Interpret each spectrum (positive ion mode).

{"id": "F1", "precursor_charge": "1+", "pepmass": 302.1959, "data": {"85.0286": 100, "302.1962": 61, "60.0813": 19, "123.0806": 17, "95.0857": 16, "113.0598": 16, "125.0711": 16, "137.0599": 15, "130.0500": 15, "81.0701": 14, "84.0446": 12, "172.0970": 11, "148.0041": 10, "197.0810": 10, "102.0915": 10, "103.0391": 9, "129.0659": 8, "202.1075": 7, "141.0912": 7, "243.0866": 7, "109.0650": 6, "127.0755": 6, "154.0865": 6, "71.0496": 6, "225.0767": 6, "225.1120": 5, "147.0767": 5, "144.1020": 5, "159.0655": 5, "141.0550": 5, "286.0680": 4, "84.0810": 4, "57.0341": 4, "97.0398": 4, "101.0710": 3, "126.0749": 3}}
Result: Lipid: CAR 8:1;O (C15H27NO5, [M+H]+). Observed at 0.7 min.
Assigned peaks: 57.0341 C3H5O+ | 60.0813 C3H10N+ | 71.0496 C4H7O+ | 81.0701 C6H9+ | 84.0446 C4H6NO+ | 84.0810 C5H10N+ | 85.0286 C4H5O2+ | 95.0857 C7H11+ | 102.0915 C5H12NO+ | 103.0391 C4H7O3+ | 109.0650 C7H9O+ | 113.0598 C6H9O2+ | 123.0806 C8H11O+ | 127.0755 C7H11O2+ | 130.0500 C5H8NO3+ | 137.0599 C8H9O2+ | 141.0550 C7H9O3+ | 141.0912 C8H13O2+ | 144.1020 C7H14NO2+ | 154.0865 C8H12NO2+ | 159.0655 C7H11O4+ | 172.0970 C8H14NO3+ | 202.1075 C9H16NO4+ | 225.1120 C12H17O4+ (C3H11NO lost) | 302.1962 precursor

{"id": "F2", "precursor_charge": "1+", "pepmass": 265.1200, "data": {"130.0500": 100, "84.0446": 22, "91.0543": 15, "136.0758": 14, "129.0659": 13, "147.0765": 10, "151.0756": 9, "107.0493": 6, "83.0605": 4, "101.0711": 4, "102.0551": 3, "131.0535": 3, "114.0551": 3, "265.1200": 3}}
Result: Neutral formula C13H16N2O4 ([M+H]+); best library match Phenylacetylglutamine, SMILES NC(=O)CCC(NC(=O)Cc1ccccc1)C(=O)O. Observed at 0.7 min.
Assigned peaks: 83.0605 C4H7N2+ | 84.0446 C4H6NO+ | 91.0543 C7H7+ benzyl/tropylium | 101.0711 C4H9N2O+ | 102.0551 C4H8NO2+ | 129.0659 C5H9N2O2+ | 130.0500 C5H8NO3+ (*C(CCC(N)=O)C(=O)O) | 136.0758 C8H10NO+ (*NC(=O)Cc1ccccc1) | 147.0765 C5H11N2O3+ (*NC(CCC(N)=O)C(=O)O) | 265.1200 precursor

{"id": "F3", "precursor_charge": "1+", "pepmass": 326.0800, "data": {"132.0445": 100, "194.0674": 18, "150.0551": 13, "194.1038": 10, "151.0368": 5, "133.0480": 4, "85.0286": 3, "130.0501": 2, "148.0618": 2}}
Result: No annotation. Observed at 0.7 min.

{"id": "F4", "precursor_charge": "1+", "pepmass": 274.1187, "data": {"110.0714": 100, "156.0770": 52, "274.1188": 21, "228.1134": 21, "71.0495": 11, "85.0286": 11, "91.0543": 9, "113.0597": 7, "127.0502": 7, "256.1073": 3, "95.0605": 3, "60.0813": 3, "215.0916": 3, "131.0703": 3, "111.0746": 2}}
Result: C14H15N3O3, [M+H]+, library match (level 2). SMILES N(C(=O)Cc1ccccc1)C(Cc1cnc[nH]1)C(=O)O. Observed at 0.7 min.
Assigned peaks: 91.0543 C7H7+ benzyl/tropylium | 95.0605 C5H7N2+ | 110.0714 C5H8N3+ histidine immonium | 156.0770 C6H10N3O2+ (*NC(Cc1cnc[nH]1)C(=O)O) | 228.1134 C13H14N3O+ (CH2O2 lost) | 256.1073 C14H14N3O2+ (H2O lost) | 274.1188 precursor

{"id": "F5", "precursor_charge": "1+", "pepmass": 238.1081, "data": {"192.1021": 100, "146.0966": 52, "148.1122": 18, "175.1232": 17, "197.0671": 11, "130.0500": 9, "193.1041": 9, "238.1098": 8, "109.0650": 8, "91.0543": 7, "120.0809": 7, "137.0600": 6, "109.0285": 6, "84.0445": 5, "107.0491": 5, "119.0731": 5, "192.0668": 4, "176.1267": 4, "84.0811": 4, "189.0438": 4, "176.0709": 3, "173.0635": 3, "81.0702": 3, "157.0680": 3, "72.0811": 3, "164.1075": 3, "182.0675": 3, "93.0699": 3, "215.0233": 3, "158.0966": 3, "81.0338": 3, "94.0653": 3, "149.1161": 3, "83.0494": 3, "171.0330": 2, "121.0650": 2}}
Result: C12H16NO4+; most likely C12H15NO4 as [M+H]+. No structure assigned. Estimated probability 0.94. Observed at 0.7 min.
Assigned peaks: 84.0445 C4H6NO+ | 91.0543 C7H7+ | 107.0491 C7H7O+ | 109.0285 C6H5O2+ | 109.0650 C7H9O+ | 120.0809 C8H10N+ | 130.0500 C5H8NO3+ | 137.0600 C8H9O2+ | 146.0966 C10H12N+ (C2H4O4 lost) | 148.1122 C10H14N+ (C2H2O4 lost) | 192.0668 C10H10NO3+ (C2H6O lost) | 192.1021 C11H14NO2+ (CH2O2 lost) | 238.1098 precursor

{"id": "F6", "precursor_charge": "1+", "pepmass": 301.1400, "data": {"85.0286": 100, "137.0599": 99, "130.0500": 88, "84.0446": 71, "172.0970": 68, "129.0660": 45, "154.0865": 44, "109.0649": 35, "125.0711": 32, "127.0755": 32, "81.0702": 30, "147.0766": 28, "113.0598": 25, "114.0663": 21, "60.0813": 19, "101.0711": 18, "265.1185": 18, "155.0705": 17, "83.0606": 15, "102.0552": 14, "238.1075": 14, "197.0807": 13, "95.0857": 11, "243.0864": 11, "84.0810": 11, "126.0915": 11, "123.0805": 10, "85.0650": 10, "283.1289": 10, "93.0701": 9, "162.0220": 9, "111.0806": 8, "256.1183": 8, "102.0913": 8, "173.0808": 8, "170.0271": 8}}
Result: C13H21N2O6+; most likely C13H20N2O6 as [M+H]+. No structure assigned. Estimated probability 0.93. Observed at 0.7 min.
Assigned peaks: 60.0813 C3H10N+ | 81.0702 C6H9+ | 83.0606 C4H7N2+ | 84.0446 C4H6NO+ | 84.0810 C5H10N+ | 85.0286 C4H5O2+ | 85.0650 C5H9O+ | 93.0701 C7H9+ | 95.0857 C7H11+ | 101.0711 C4H9N2O+ | 102.0552 C4H8NO2+ | 102.0913 C5H12NO+ | 109.0649 C7H9O+ | 111.0806 C7H11O+ | 113.0598 C6H9O2+ | 123.0805 C8H11O+ | 125.0711 C6H9N2O+ | 126.0915 C7H12NO+ | 127.0755 C7H11O2+ | 129.0660 C5H9N2O2+ | 130.0500 C5H8NO3+ | 137.0599 C8H9O2+ | 147.0766 C5H11N2O3+ | 154.0865 C8H12NO2+ | 155.0705 C8H11O3+ | 172.0970 C8H14NO3+ | 173.0808 C8H13O4+ | 197.0807 C10H13O4+ | 238.1075 C12H16NO4+ (CH5NO2 lost) | 243.0864 C11H15O6+ (C2H6N2 lost) | 256.1183 C12H18NO5+ (CH3NO lost) | 265.1185 C13H17N2O4+ (2 H2O lost) | 283.1289 C13H19N2O5+ (H2O lost)

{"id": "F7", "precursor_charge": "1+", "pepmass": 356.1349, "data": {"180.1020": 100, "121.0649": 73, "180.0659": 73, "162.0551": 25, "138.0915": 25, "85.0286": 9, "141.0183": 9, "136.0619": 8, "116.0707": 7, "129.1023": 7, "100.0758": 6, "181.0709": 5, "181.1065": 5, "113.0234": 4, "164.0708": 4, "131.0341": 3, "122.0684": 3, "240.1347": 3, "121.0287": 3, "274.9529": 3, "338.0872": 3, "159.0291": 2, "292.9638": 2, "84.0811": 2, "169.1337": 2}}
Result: C16H22NO8+; most likely C16H21NO8 as [M+H]+. No structure assigned. Estimated probability 0.96. Observed at 0.8 min.
Assigned peaks: 85.0286 C4H5O2+ | 100.0758 C5H10NO+ | 116.0707 C5H10NO2+ | 121.0649 C8H9O+ | 138.0915 C8H12NO+ | 141.0183 C6H5O4+ | 162.0551 C9H8NO2+ | 180.0659 C9H10NO3+ | 180.1020 C10H14NO2+
Structure candidates for C16H21NO8 [M+H]+, most likely first: 0.21 CC(=O)NCCc1ccc(OC2OC(C(=O)O)C(O)C(O)C2O)cc1 (in silico) | 0.79 other

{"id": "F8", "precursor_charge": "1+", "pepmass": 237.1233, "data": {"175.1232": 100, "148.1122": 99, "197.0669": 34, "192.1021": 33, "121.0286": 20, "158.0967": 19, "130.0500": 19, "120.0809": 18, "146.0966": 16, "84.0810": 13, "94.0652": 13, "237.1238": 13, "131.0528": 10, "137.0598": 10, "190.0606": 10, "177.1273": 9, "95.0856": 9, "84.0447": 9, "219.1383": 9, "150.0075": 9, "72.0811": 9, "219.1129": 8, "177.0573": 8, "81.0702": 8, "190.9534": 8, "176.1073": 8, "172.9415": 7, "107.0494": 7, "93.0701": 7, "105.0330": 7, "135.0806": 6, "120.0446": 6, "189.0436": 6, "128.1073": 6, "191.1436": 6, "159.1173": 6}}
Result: Ion formula C12H17N2O3+; adduct and structure open. Estimated probability 0.92. Observed at 0.8 min.
Assigned peaks: 72.0811 C4H10N+ | 81.0702 C6H9+ | 84.0447 C4H6NO+ | 84.0810 C5H10N+ | 93.0701 C7H9+ | 94.0652 C6H8N+ | 95.0856 C7H11+ | 105.0330 C7H5O+ | 107.0494 C7H7O+ | 120.0446 C7H6NO+ | 120.0809 C8H10N+ | 121.0286 C7H5O2+ | 128.1073 C7H14NO+ | 130.0500 C5H8NO3+ | 135.0806 C9H11O+ | 137.0598 C8H9O2+ | 146.0966 C10H12N+ (C2H5NO3 lost) | 148.1122 C10H14N+ (C2H3NO3 lost) | 158.0967 C11H12N+ (CH5NO3 lost) | 175.1232 C11H15N2+ (CH2O3 lost) | 176.1073 C11H14NO+ (CH3NO2 lost) | 192.1021 C11H14NO2+ (CH3NO lost) | 219.1129 C12H15N2O2+ (H2O lost) | 237.1238 precursor

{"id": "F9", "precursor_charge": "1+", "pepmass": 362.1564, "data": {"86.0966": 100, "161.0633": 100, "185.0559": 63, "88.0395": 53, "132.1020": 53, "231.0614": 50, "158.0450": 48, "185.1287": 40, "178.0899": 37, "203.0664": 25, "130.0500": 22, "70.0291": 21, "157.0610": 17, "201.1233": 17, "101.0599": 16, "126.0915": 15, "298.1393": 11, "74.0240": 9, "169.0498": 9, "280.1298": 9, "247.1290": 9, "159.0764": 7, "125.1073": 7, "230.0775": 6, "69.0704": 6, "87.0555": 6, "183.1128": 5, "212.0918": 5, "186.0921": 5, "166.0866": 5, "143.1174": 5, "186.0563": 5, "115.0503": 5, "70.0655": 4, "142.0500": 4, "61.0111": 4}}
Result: C14H24N3O8+; most likely C14H23N3O8 as [M+H]+. No structure assigned. Estimated probability 0.98. Observed at 0.8 min.
Assigned peaks: 69.0704 C5H9+ | 70.0291 C3H4NO+ | 70.0655 C4H8N+ | 74.0240 C2H4NO2+ | 86.0966 C5H12N+ | 87.0555 C3H7N2O+ | 88.0395 C3H6NO2+ | 101.0599 C5H9O2+ | 115.0503 C4H7N2O2+ | 125.1073 C7H13N2+ | 126.0915 C7H12NO+ | 130.0500 C5H8NO3+ | 132.1020 C6H14NO2+ | 142.0500 C6H8NO3+ | 143.1174 C7H15N2O+ | 157.0610 C6H9N2O3+ | 158.0450 C6H8NO4+ | 159.0764 C6H11N2O3+ | 166.0866 C9H12NO2+ | 169.0498 C8H9O4+ | 183.1128 C9H15N2O2+ | 185.0559 C7H9N2O4+ | 185.1287 C9H17N2O2+ | 186.0921 C12H12NO+ | 201.1233 C9H17N2O3+ | 203.0664 C7H11N2O5+ | 212.0918 C10H14NO4+ | 230.0775 C8H12N3O5+ | 231.0614 C8H11N2O6+ | 247.1290 C10H19N2O5+ | 280.1298 C13H18N3O4+ (CH6O4 lost) | 298.1393 C13H20N3O5+ (CH2O2 + H2O lost)
Structure candidates for C14H23N3O8 [M+H]+, most likely first: 0.13 Asp-Asp-Ile, CCC(C)C(NC(=O)C(CC(=O)O)NC(=O)C(N)CC(=O)O)C(=O)O | 0.11 Asp-Asp-Leu, CC(C)CC(NC(=O)C(CC(=O)O)NC(=O)C(N)CC(=O)O)C(=O)O | 0.76 other

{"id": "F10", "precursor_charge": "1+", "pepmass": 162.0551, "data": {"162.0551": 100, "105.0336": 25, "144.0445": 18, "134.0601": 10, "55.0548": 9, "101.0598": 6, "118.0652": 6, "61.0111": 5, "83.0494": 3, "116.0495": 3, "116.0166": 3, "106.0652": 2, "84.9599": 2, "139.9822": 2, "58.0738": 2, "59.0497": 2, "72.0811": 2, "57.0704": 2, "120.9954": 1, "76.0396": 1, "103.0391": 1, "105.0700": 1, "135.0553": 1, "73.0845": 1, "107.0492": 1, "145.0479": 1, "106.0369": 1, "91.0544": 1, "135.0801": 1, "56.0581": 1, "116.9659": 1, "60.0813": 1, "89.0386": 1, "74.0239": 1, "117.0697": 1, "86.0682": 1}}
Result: Ion formula C9H8NO2+; adduct and structure open. Estimated probability 0.99. Observed at 0.8 min.
Assigned peaks: 91.0544 C7H7+ (C2HNO2 lost) | 105.0336 C7H5O+ (C2H3NO lost) | 106.0652 C7H8N+ (C2O2 lost) | 107.0492 C7H7O+ (C2HNO lost) | 116.0495 C8H6N+ (CH2O2 lost) | 118.0652 C8H8N+ (CO2 lost) | 134.0601 C8H8NO+ (CO lost) | 144.0445 C9H6NO+ (H2O lost) | 162.0551 precursor

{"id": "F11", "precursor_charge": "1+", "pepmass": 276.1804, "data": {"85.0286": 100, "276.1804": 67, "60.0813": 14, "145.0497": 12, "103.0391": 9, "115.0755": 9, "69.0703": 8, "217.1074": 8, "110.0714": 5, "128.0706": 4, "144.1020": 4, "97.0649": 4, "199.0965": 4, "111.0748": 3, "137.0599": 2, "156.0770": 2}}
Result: Level 3: CAR 6:0;O | C13H25NO5 | [M+H]+. Observed at 0.9 min.
Assigned peaks: 60.0813 C3H10N+ | 69.0703 C5H9+ | 85.0286 C4H5O2+ | 103.0391 C4H7O3+ | 115.0755 C6H11O2+ | 128.0706 C6H10NO2+ | 144.1020 C7H14NO2+ | 145.0497 C6H9O4+ | 217.1074 C10H17O5+ (C3H9N lost) | 276.1804 precursor

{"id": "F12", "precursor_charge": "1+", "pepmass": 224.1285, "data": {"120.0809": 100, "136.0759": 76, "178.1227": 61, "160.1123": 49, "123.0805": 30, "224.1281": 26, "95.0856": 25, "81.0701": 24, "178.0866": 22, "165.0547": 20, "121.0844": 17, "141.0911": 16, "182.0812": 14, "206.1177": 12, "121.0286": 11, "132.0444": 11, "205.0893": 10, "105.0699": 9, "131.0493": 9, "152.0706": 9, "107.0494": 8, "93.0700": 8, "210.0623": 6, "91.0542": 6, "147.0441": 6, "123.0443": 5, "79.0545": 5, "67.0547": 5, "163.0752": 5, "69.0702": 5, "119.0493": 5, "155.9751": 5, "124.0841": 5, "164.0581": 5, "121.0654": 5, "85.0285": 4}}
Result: Ion formula C12H18NO3+; adduct and structure open. Estimated probability 1.00. Observed at 0.9 min.
Assigned peaks: 67.0547 C5H7+ | 69.0702 C5H9+ | 79.0545 C6H7+ | 81.0701 C6H9+ | 85.0285 C4H5O2+ | 91.0542 C7H7+ | 93.0700 C7H9+ | 95.0856 C7H11+ | 105.0699 C8H9+ | 107.0494 C7H7O+ | 119.0493 C8H7O+ | 120.0809 C8H10N+ | 121.0286 C7H5O2+ | 121.0654 C8H9O+ | 123.0443 C7H7O2+ | 123.0805 C8H11O+ | 131.0493 C9H7O+ (C3H11NO2 lost) | 136.0759 C8H10NO+ (C4H8O2 lost) | 141.0911 C8H13O2+ (C4H5NO lost) | 147.0441 C9H7O2+ (C3H11NO lost) | 152.0706 C8H10NO2+ (C4H8O lost) | 160.1123 C11H14N+ (CH2O2 + H2O lost) | 163.0752 C10H11O2+ (C2H7NO lost) | 165.0547 C9H9O3+ (C3H9N lost) | 178.0866 C10H12NO2+ (C2H6O lost) | 178.1227 C11H16NO+ (CH2O2 lost) | 182.0812 C9H12NO3+ (C3H6 lost) | 206.1177 C12H16NO2+ (H2O lost) | 224.1281 precursor

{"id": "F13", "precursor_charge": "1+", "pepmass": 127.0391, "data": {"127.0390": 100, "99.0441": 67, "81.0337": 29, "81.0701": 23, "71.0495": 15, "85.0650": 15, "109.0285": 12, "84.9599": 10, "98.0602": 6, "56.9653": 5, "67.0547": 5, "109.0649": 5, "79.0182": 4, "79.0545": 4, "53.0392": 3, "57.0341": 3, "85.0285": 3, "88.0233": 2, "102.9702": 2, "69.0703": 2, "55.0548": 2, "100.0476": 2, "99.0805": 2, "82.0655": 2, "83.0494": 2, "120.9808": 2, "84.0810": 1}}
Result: Ion formula C6H7O3+; adduct and structure open. Estimated probability 1.00. Observed at 0.9 min.
Assigned peaks: 53.0392 C4H5+ (C2H2O3 lost) | 57.0341 C3H5O+ (C3H2O2 lost) | 71.0495 C4H7O+ (C2O2 lost) | 79.0182 C5H3O+ (CH4O2 lost) | 81.0337 C5H5O+ (CH2O2 lost) | 85.0285 C4H5O2+ (C2H2O lost) | 99.0441 C5H7O2+ (CO lost) | 109.0285 C6H5O2+ (H2O lost) | 127.0390 precursor

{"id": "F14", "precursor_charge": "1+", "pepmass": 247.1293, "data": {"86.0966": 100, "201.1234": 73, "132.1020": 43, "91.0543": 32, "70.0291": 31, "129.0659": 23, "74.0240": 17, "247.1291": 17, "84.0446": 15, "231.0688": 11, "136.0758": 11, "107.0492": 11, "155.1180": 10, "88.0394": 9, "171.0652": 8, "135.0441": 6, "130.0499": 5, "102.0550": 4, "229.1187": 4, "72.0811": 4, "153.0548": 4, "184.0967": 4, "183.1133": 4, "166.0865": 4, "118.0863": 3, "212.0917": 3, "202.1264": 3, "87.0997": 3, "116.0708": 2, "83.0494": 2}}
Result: C10H19N2O5+; most likely C10H18N2O5 as [M+H]+. No structure assigned. Estimated probability 1.00. Observed at 0.9 min.
Assigned peaks: 70.0291 C3H4NO+ | 74.0240 C2H4NO2+ | 84.0446 C4H6NO+ | 86.0966 C5H12N+ | 88.0394 C3H6NO2+ | 91.0543 C7H7+ | 102.0550 C4H8NO2+ | 107.0492 C7H7O+ | 129.0659 C5H9N2O2+ | 130.0499 C5H8NO3+ | 132.1020 C6H14NO2+ | 135.0441 C8H7O2+ | 136.0758 C8H10NO+ | 155.1180 C8H15N2O+ (C2H4O4 lost) | 171.0652 C8H11O4+ (C2H8N2O lost) | 201.1234 C9H17N2O3+ (CH2O2 lost) | 229.1187 C10H17N2O4+ (H2O lost) | 247.1291 precursor
Structure candidates for C10H18N2O5 [M+H]+, most likely first: 0.07 Asp-Ile, CCC(C)C(NC(=O)C(N)CC(=O)O)C(=O)O | 0.03 beta-Asp-Ile, CCC(C)C(NC(=O)CC(N)C(=O)O)C(=O)O | 0.03 beta-Aspartylleucine, CC(C)CC(NC(=O)CC(N)C(=O)O)C(=O)O | 0.87 other

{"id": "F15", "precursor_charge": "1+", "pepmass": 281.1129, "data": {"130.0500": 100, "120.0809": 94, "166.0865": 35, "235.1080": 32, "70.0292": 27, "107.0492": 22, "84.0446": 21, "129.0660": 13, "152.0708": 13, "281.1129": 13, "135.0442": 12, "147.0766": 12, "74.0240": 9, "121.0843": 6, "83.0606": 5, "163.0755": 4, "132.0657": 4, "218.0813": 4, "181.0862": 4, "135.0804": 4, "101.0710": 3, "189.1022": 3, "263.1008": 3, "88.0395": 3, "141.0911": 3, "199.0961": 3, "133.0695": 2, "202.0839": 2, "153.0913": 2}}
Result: C13H17N2O5+; most likely C13H16N2O5 as [M+H]+. No structure assigned. Estimated probability 0.98. Observed at 0.9 min.
Assigned peaks: 70.0292 C3H4NO+ | 74.0240 C2H4NO2+ | 83.0606 C4H7N2+ | 84.0446 C4H6NO+ | 107.0492 C7H7O+ | 120.0809 C8H10N+ | 129.0660 C5H9N2O2+ | 130.0500 C5H8NO3+ | 132.0657 C5H10NO3+ | 135.0442 C8H7O2+ | 147.0766 C5H11N2O3+ | 152.0708 C8H10NO2+ | 163.0755 C10H11O2+ | 166.0865 C9H12NO2+ | 218.0813 C12H12NO3+ (CH5NO2 lost) | 235.1080 C12H15N2O3+ (CH2O2 lost) | 281.1129 precursor
Structure candidates for C13H16N2O5 [M+H]+, most likely first: 0.10 3-hydroxyphenylacetoylglutamine, NC(=O)CCC(NC(=O)Cc1cccc(O)c1)C(=O)O | 0.06 NC(=O)CCC(NC(=O)Cc1ccc(O)cc1)C(=O)O (in silico) | 0.84 other

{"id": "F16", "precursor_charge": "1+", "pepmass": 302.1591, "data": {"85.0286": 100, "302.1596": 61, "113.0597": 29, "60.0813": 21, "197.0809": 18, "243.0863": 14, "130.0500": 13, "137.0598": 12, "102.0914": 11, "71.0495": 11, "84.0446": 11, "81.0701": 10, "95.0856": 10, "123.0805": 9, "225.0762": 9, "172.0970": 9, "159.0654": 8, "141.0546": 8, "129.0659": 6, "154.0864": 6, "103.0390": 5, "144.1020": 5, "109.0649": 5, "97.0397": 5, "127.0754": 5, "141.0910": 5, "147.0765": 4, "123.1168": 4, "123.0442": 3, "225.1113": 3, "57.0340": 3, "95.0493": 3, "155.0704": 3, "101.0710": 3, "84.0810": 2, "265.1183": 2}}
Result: Lipid: CAR 7:2;O2 (C14H23NO6, [M+H]+). Observed at 0.9 min.
Assigned peaks: 60.0813 C3H10N+ | 71.0495 C4H7O+ | 81.0701 C6H9+ | 84.0446 C4H6NO+ | 85.0286 C4H5O2+ | 95.0856 C7H11+ | 102.0914 C5H12NO+ | 103.0390 C4H7O3+ | 109.0649 C7H9O+ | 113.0597 C6H9O2+ | 123.0805 C8H11O+ | 127.0754 C7H11O2+ | 130.0500 C5H8NO3+ | 137.0598 C8H9O2+ | 141.0546 C7H9O3+ | 141.0910 C8H13O2+ | 144.1020 C7H14NO2+ | 154.0864 C8H12NO2+ | 159.0654 C7H11O4+ | 172.0970 C8H14NO3+ | 197.0809 C10H13O4+ | 225.0762 C11H13O5+ (C3H11NO lost) | 243.0863 C11H15O6+ (C3H9N lost) | 302.1596 precursor

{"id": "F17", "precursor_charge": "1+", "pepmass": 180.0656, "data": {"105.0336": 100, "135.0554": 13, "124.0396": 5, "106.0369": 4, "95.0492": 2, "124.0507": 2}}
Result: Ion formula C9H10NO3+; adduct and structure open. Estimated probability 1.00. Observed at 0.9 min.
Assigned peaks: 105.0336 C7H5O+ (C2H5NO2 lost) | 124.0396 C6H6NO2+ (C3H4O lost)

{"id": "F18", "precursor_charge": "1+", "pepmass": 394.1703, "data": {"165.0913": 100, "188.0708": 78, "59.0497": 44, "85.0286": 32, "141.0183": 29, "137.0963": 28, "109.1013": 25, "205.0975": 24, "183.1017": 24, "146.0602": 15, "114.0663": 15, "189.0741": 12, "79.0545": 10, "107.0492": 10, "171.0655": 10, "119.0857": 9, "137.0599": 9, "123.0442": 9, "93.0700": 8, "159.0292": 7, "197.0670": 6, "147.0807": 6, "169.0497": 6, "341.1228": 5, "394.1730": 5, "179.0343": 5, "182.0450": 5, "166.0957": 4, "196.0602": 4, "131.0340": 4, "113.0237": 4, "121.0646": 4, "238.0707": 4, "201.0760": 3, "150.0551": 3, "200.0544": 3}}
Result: Ion formula C16H28NO10+; adduct and structure open. Estimated probability 0.97. Observed at 1.0 min.
Assigned peaks: 59.0497 C3H7O+ | 79.0545 C6H7+ | 85.0286 C4H5O2+ | 93.0700 C7H9+ | 107.0492 C7H7O+ | 109.1013 C8H13+ | 119.0857 C9H11+ | 123.0442 C7H7O2+ | 137.0599 C8H9O2+ | 137.0963 C9H13O+ | 141.0183 C6H5O4+ | 147.0807 C10H11O+ | 159.0292 C6H7O5+ | 165.0913 C10H13O2+ | 169.0497 C8H9O4+ | 171.0655 C8H11O4+ | 179.0343 C9H7O4+ | 182.0450 C8H8NO4+ | 183.1017 C10H15O3+ | 188.0708 C11H10NO2+ | 341.1228 C16H21O8+ (2 H2O + NH3 lost) | 394.1730 precursor

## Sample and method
Species: Homo sapiens
Instrument: Q Exactive
Preparation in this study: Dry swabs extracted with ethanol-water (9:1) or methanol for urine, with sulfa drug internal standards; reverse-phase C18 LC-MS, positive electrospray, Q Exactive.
Extract: methanol
Method: C18 positive ESI, Q Exactive
Material: urine
Clinical group: healthy
Data set: Amerindians UrbanizationGradient
Tags: feces, urine, skin, urban
Accession: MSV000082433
